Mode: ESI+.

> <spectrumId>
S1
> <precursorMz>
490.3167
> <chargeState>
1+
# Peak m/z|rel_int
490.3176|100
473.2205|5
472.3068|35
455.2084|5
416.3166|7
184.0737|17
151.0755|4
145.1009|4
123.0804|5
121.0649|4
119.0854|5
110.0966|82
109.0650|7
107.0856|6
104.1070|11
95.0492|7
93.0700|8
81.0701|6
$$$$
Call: Ion formula C28H44NO6+; adduct and structure open. It comes off at 6.6 min.
Fragment ions: m/z 490.3176 C28H44NO6+ (precursor); m/z 472.3068 C28H42NO5+; m/z 416.3166 C26H42NO3+; m/z 184.0737 C9H12O4+•; m/z 151.0755 C9H11O2+; m/z 145.1009 C11H13+; m/z 123.0804 C8H11O+; m/z 121.0649 C8H9O+; m/z 119.0854 C9H11+; m/z 110.0966 C7H12N+; m/z 109.0650 C7H9O+; m/z 107.0856 C8H11+; m/z 104.1070 C5H14NO+; m/z 95.0492 C6H7O+; m/z 93.0700 C7H9+; m/z 81.0701 C6H9+

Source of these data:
Source given for the study: Ocean Environmental Samples
MS platform: Q Exactive
Run details: method: Q Exactive
Title: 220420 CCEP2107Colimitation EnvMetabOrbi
